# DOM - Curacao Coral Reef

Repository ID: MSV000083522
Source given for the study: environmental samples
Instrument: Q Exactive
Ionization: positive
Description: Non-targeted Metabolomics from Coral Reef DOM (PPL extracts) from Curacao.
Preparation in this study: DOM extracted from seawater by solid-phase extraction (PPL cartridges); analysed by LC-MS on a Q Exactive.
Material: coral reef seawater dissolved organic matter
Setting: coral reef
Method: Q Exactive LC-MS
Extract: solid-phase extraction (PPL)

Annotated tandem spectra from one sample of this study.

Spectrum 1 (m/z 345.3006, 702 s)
81.0700	14	C6H9+
85.1014	13	C6H13+
95.0856	13	C7H11+
103.0391	34	C4H7O3+
109.1012	5	C8H13+
115.1118	5	C7H15O+
121.0495	5	C4H9O4+
137.1327	5	C10H17+
155.1434	6	C10H19O+ (C10H22O3 lost)
173.1531	4	C10H21O2+ (C10H20O2 lost)
213.1849	100	C13H25O2+ (C7H16O2 lost)
255.2324	6	C16H31O2+ (C4H10O2 lost)
What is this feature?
Likely formula C20H40O4 ([M+H]+, ion C20H41O4+). Confidence 0.77.

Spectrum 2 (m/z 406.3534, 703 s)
75.0444	46	C3H7O2+
83.0857	12	C6H11+
85.1014	53	C6H13+
87.0443	31	C4H7O2+
93.0700	58	C7H9+
97.0651	24	C6H9O+
97.1015	16	C7H13+
103.0391	32	C4H7O3+
111.1170	18	C8H15+
113.0597	20	C6H9O2+
115.0756	100	C6H11O2+
117.0550	13	C5H9O3+
131.1067	39	C7H15O2+
133.1012	41	C10H13+
147.1017	27	C7H15O3+
151.1122	34	C10H15O+
168.1381	16	C10H18NO+
203.1267	12
227.1798	14
256.2641	51	C16H34NO+ (C6H14O4 lost)
299.2589	16
389.3253	12	C22H45O5+ (NH3 lost)
What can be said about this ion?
Tentative composition C22H48NO5+. Confidence 0.89.

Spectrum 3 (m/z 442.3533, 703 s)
81.0701	5	C6H9+
84.0446	34	C4H6NO+
95.0857	7	C7H11+
98.0602	17	C5H8NO+
107.0856	4	C8H11+
111.1170	6	C8H15+
116.0707	52	C5H10NO2+
144.0657	100	C6H10NO3+
158.0813	23	C7H12NO3+
159.0650	5	C7H11O4+
176.0919	61	C7H14NO4+
209.1537	6	C13H21O2+
442.3542	5	C25H48NO5+ (precursor)
Identity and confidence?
Composition C25H48NO5+; not identified further. Likely class: Carboxylic acids and derivatives. Confidence 1.00.

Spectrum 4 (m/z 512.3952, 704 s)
81.0702	31	C6H9+
89.0598	46
93.0699	26	C7H9+
95.0858	18	C7H11+
99.0807	18	C6H11O+
105.0701	17	C8H9+
107.0857	35	C8H11+
109.1013	20	C8H13+
111.1167	20	C8H15+
119.0856	35	C9H11+
133.0859	23
133.1015	12	C10H13+
145.1224	13	C8H17O2+
147.1171	13	C11H15+
159.1169	26	C12H15+
161.1327	100	C12H17+
175.1484	37	C13H19+
185.1324	42	C14H17+
187.1484	12	C14H19+
203.1433	71	C14H19O+
235.1698	72	C15H23O2+
243.1956	98	C14H27O3+
Identity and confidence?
Composition C29H54NO6+; not identified further. Confidence 0.99.

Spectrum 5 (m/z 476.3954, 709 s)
81.0701	16	C6H9+
83.0857	13	C6H11+
95.0855	17	C7H11+
97.0649	26	C6H9O+
97.1013	13	C7H13+
103.0390	6	C4H7O3+
109.1013	10	C8H13+
111.1170	10	C8H15+
115.0754	95	C6H11O2+
123.1168	7	C9H15+
125.0958	8	C8H13O+
133.1012	7	C10H13+
147.1016	100	C7H15O3+
189.1485	7	C10H21O3+
229.1434	19	C12H21O4+
243.1955	9	C14H27O3+
245.2262	14	C18H29+
263.2367	18
281.2469	10
299.2583	16	C18H35O3+ (C8H19NO3 lost)
313.2743	10	C19H37O3+ (C7H17NO3 lost)
327.2529	7
Identity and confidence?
Likely formula C26H50O6 ([M+NH4]+, ion C26H54NO6+). Likely class: Fatty Acyls. Confidence 0.94.

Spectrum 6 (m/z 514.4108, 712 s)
81.0700	16	C6H9+
83.0856	24	C6H11+
91.0542	18	C7H7+
93.0700	52	C7H9+
95.0856	26	C7H11+
99.0804	9	C6H11O+
107.0855	9	C8H11+
109.1012	23	C8H13+
111.1167	15	C8H15+
119.0856	100	C9H11+
121.1010	17	C9H13+
137.0961	54	C9H13O+
155.1069	10	C9H15O2+
161.1324	8	C12H17+
175.1481	8	C13H19+
187.1481	13	C14H19+
243.1955	76	C14H27O3+
261.2061	13	C14H29O4+
271.1904	55	C15H27O4+
303.2330	13
379.2827	25
397.2964	9
What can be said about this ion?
Likely formula C29H52O6 ([M+NH4]+, ion C29H56NO6+). Confidence 0.97.

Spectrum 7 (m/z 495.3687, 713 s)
81.0701	18	C6H9+
83.0859	14	C6H11+
95.0856	25	C7H11+
107.0855	14	C8H11+
109.1012	20	C8H13+
131.0856	14	C10H11+
133.1013	16	C10H13+
145.1009	15	C11H13+
157.0859	25	C8H13O3+
285.2569	19	C21H33+
303.2682	61	C21H35O+ (C8H16O5 lost)
325.2895	19
361.2746	35	C23H37O3+ (C6H14O3 lost)
363.2898	100	C23H39O3+ (C6H12O3 lost)
367.3000	24	C26H39O+ (C3H12O5 lost)
385.3112	32	C26H41O2+ (C3H10O4 lost)
395.2953	13	C27H39O2+ (C2H12O4 lost)
399.3266	44	C27H43O2+ (C2H8O4 lost)
417.3362	17	C27H45O3+ (C2H6O3 lost)
427.3210	28	C28H43O3+ (CH8O3 lost)
445.3307	34	C28H45O4+ (CH6O2 lost)
477.3573	36	C29H49O5+ (H2O lost)
Which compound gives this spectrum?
Likely formula C29H50O6 ([M+H]+, ion C29H51O6+). Confidence 0.95.

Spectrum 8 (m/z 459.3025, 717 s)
235.0521	51	C12H12O3P+
291.1146	59	C16H20O3P+ (C12H24 lost)
347.1773	100	C20H28O3P+ (C8H16 lost)
403.2398	18	C24H36O3P+ (C4H8 lost)
What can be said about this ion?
Likely formula C28H43O3P ([M+H]+, ion C28H44O3P+). Likely class: Benzene and substituted derivatives. Confidence 0.90.
Possible structures for C28H43O3P [M+H]+ (probability): 0.49 bis(2,4-ditert-butylphenyl) hydrogen phosphite, CC(C)(C)c1ccc(OP(O)Oc2ccc(C(C)(C)C)cc2C(C)(C)C)c(C(C)(C)C)c1; 0.03 bis(3,5-ditert-butylphenyl) hydrogen phosphite, CC(C)(C)c1cc(OP(O)Oc2cc(C(C)(C)C)cc(C(C)(C)C)c2)cc(C(C)(C)C)c1; 0.03 bis(3,4-ditert-butylphenyl) hydrogen phosphite, CC(C)(C)c1ccc(OP(O)Oc2ccc(C(C)(C)C)c(C(C)(C)C)c2)cc1C(C)(C)C; 0.45 other

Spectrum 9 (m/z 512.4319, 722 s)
81.0701	32	C6H9+
83.0858	21	C6H11+
93.0700	11	C7H9+
95.0856	61	C7H11+
97.1013	21	C7H13+
109.1013	40	C8H13+
111.0805	9	C7H11O+
111.1171	12	C8H15+
119.0854	10	C9H11+
121.1014	14	C9H13+
123.1167	14	C9H15+
133.1011	14	C10H13+
135.1171	12	C10H15+
147.1167	17	C11H15+
151.1478	10	C11H19+
175.1483	67	C13H19+
193.1589	39	C13H21O+
210.1851	13	C13H24NO+
211.1696	24	C13H23O2+
217.1953	16	C16H25+
228.1960	100	C13H26NO2+
235.2061	20	C16H27O+
What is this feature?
Tentative composition C30H58NO5+. Confidence 0.88.

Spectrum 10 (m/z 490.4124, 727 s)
81.0701	19	C6H9+
83.0857	12	C6H11+
95.0856	26	C7H11+
97.0650	9	C6H9O+
97.1014	10	C7H13+
109.1014	14	C8H13+
111.1166	12	C8H15+
115.0754	41	C6H11O2+
115.1119	26	C7H15O+
119.0857	9	C9H11+
121.1012	10	C9H13+
123.1171	14	C9H15+
133.1014	10	C10H13+
135.1168	10	C10H15+
137.1324	7	C10H17+
147.1174	8	C11H15+
161.1325	7	C12H17+
189.1485	100	C10H21O3+
207.2107	9	C15H27+
217.1952	32	C16H25+
235.2059	44	C16H27O+
253.2151	15
Annotation?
Likely formula C27H52O6 ([M+NH4]+, ion C27H56NO6+). Confidence 0.99.

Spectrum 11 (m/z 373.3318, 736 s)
83.0857	4	C6H11+
85.1013	5	C6H13+
88.0759	7
95.0855	11	C7H11+
97.1012	4	C7H13+
103.0389	12	C4H7O3+
109.1009	11	C8H13+
115.1118	6	C7H15O+
183.1740	5	C12H23O+ (C10H22O3 lost)
241.2164	100	C15H29O2+ (C7H16O2 lost)
312.2994	4
Best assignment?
Likely formula C22H44O4 ([M+H]+, ion C22H45O4+). Confidence 0.88.

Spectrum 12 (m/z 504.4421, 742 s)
79.0545	5	C6H7+
83.0856	6	C6H11+
85.0651	10	C5H9O+
95.0856	7	C7H11+
97.1013	5	C7H13+
101.0962	5	C6H13O+
107.0855	15	C8H11+
108.0809	10	C7H10N+
109.0650	7	C7H9O+
109.1013	6	C8H13+
115.0756	9	C6H11O2+
121.1012	9	C9H13+
123.0805	5	C8H11O+
131.0859	15	C10H11+
148.1121	26	C10H14N+
149.0963	68	C10H13O+
166.1228	100	C10H16NO+
167.1068	27	C10H15O2+
175.1330	12	C9H19O3+
189.1484	7	C10H21O3+
338.3415	11	C22H44NO+ (C10H14O2 lost)
486.4327	7
Which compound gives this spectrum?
Composition C32H58NO3+; not identified further. Confidence 0.98.

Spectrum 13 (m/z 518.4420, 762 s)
81.0700	8	C6H9+
83.0858	7	C6H11+
95.0855	9	C7H11+
97.1012	9	C7H13+
109.1014	5	C8H13+
111.1167	6	C8H15+
115.0756	34	C6H11O2+
115.1117	23	C7H15O+
121.1011	7	C9H13+
133.1018	4	C10H13+
163.1480	5	C12H19+
189.1485	100	C10H21O3+
245.2262	12	C18H29+
263.2374	11	C18H31O+
299.2586	7	C18H35O3+
Which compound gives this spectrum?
Likely formula C29H56O6 ([M+NH4]+, ion C29H60NO6+). Confidence 0.97.
